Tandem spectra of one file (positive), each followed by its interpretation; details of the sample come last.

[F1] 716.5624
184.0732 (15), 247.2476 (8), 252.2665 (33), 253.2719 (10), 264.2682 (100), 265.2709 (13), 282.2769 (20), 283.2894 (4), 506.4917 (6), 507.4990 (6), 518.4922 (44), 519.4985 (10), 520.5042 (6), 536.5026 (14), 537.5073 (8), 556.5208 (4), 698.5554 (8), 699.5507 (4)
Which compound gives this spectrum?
Likely formula C40H77NO9 ([M+H]+, ion C40H78NO9+). Likely class: Sphingolipids. (p = 0.96). Eluted at 12.7 min.
Peak formulas, by exact mass: 252.2665 = C17H34N+; 264.2682 = C18H34N+; 282.2769 = C18H36NO+; 506.4917 = C33H64NO2+; 518.4922 = C34H64NO2+; 520.5042 = C34H66NO2+; 536.5026 = C34H66NO3+; 698.5554 = C40H76NO8+

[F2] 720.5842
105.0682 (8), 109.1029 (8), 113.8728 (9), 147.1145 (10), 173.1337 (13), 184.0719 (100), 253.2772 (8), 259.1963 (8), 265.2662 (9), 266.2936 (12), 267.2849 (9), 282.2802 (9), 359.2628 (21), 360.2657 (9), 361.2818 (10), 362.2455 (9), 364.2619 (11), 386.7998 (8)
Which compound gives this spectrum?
ether phosphatidylcholine; PC O-32:0; C40H82NO7P; [M+H]+. Eluted at 13.0 min.
Peak formulas, by exact mass: 184.0719 = C5H15NO4P+

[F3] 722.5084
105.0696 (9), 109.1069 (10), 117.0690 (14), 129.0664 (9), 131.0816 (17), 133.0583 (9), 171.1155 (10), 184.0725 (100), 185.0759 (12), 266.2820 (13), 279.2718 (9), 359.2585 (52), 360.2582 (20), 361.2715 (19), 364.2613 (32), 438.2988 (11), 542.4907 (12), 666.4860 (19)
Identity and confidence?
Composition C41H73NO7P+; not identified further. Likely class: Glycerophospholipids. (p = 0.99). Eluted at 13.0 min.
Peak formulas, by exact mass: 105.0696 = C8H9+; 117.0690 = C9H9+; 171.1155 = C13H15+; 184.0725 = C5H15NO4P+; 266.2820 = C18H36N+; 361.2715 = C23H37O3+; 542.4907 = C36H64NO2+; 666.4860 = C38H69NO6P+

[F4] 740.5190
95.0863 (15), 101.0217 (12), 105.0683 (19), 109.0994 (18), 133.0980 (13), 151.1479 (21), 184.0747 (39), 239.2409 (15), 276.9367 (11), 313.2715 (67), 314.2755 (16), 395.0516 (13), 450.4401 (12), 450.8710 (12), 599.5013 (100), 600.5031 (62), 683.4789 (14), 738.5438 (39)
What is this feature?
Composition C41H75NO8P+; not identified further. Likely class: Glycerophospholipids. (p = 0.99). Eluted at 13.1 min.
Peak formulas, by exact mass: 151.1479 = C11H19+; 184.0747 = C12H10NO+; 313.2715 = C19H37O3+; 599.5013 = C39H67O4+

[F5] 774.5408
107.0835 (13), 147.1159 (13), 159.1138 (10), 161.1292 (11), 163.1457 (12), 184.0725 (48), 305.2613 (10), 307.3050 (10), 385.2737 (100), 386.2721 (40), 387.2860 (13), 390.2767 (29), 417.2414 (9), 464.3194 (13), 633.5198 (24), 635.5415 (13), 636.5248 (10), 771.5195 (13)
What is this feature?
Composition C45H77NO7P+; not identified further. Likely class: Glycerophospholipids. (p = 0.98). Eluted at 13.3 min.
Peak formulas, by exact mass: 147.1159 = C11H15+; 184.0725 = C5H15NO4P+; 387.2860 = C25H39O3+; 417.2414 = C28H33O3+; 633.5198 = C43H69O3+

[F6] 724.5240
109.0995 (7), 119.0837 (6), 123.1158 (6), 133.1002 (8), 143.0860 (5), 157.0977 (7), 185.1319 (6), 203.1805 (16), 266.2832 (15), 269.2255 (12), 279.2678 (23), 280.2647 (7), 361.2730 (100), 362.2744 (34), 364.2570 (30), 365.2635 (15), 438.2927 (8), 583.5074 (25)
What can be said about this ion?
Composition C41H75NO7P+; not identified further. Likely class: Glycerophospholipids. (p = 0.99). Eluted at 13.3 min.
Peak formulas, by exact mass: 123.1158 = C9H15+; 133.1002 = C10H13+; 185.1319 = C14H17+; 266.2832 = C18H36N+; 269.2255 = C20H29+; 279.2678 = C19H35O+; 361.2730 = C23H37O3+; 364.2570 = C22H36O4+•; 583.5074 = C39H67O3+

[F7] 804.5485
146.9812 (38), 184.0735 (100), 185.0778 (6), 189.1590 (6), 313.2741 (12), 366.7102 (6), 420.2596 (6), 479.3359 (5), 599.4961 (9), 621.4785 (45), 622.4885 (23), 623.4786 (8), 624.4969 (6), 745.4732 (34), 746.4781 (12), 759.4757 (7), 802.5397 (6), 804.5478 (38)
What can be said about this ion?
Composition C44H80NNaO8P+; not identified further. Likely class: Glycerophospholipids. (p = 0.98). Eluted at 13.3 min.
Peak formulas, by exact mass: 146.9812 = C2H5NaO4P+; 184.0735 = C5H15NO4P+; 599.4961 = C37H68NaO4+; 622.4885 = C35H70NNaO4P+; 624.4969 = C40H66NO4+; 745.4732 = C41H71NaO8P+; 804.5478 = precursor

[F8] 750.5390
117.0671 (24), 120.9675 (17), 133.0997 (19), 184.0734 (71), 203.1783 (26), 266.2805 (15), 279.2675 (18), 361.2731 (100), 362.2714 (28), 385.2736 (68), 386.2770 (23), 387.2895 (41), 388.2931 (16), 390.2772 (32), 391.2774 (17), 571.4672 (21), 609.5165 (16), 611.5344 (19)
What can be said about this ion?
Composition C43H77NO7P+; not identified further. Likely class: Glycerophospholipids. (p = 0.99). Eluted at 13.4 min.
Peak formulas, by exact mass: 120.9675 = C2H2O4P+; 133.0997 = C10H13+; 184.0734 = C5H15NO4P+; 203.1783 = C15H23+; 279.2675 = C19H35O+; 361.2731 = C23H37O3+; 385.2736 = C25H37O3+; 390.2772 = C27H36NO+; 571.4672 = C37H63O4+; 611.5344 = C41H71O3+

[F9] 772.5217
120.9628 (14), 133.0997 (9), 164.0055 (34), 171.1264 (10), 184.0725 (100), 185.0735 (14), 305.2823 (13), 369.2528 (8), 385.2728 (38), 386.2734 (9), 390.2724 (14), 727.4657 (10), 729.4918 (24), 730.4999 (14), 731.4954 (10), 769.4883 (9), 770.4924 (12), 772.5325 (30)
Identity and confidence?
Composition C43H76NNaO7P+; not identified further. Likely class: Glycerophospholipids. Another ion of the same compound would help confirm this. (p = 0.96). Eluted at 13.4 min.
Peak formulas, by exact mass: 133.0997 = C10H13+; 305.2823 = C21H37O+; 385.2728 = C25H37O3+; 390.2724 = C18H42NNaO4P+; 727.4657 = C41H69NaO7P+

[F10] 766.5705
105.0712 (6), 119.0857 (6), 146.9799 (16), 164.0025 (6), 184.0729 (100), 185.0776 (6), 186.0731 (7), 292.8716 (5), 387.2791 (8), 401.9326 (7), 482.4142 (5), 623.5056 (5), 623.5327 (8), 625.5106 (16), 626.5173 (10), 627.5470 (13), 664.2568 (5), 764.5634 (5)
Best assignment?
Composition C44H81NO7P+; not identified further. Likely class: Glycerophospholipids. (p = 0.96). Eluted at 13.5 min.
Peak formulas, by exact mass: 119.0857 = C9H11+; 184.0729 = C5H15NO4P+; 623.5327 = C35H76O6P+

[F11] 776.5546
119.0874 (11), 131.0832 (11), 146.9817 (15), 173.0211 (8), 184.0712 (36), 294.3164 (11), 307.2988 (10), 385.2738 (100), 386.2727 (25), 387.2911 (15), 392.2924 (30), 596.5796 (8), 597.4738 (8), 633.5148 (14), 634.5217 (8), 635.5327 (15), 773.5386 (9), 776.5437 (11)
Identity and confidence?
Composition C45H79NO7P+; not identified further. Likely class: Glycerophospholipids. (p = 0.98). Eluted at 13.6 min.
Peak formulas, by exact mass: 173.0211 = C3H10O6P+; 184.0712 = C9H12O4+•; 307.2988 = C21H39O+; 387.2911 = C28H37N+•

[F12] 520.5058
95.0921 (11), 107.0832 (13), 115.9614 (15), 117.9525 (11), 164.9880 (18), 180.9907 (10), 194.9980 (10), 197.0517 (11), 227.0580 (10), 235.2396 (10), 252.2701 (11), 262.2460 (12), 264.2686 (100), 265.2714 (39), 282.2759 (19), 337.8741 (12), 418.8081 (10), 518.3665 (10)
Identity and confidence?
Cer 18:1;O2/16:0, C34H67NO3, [M+H-H2O]+; ceramide by its class-specific fragments. Double-bond positions are not determined. Eluted at 13.7 min.
Peak formulas, by exact mass: 235.2396 = C17H31+; 264.2686 = C18H34N+

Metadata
Organism: Mus musculus
Acquired on: maXis
Preparation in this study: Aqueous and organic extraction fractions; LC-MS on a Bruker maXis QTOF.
Extract: aqueous
Dataset: Mouse dataset
MassIVE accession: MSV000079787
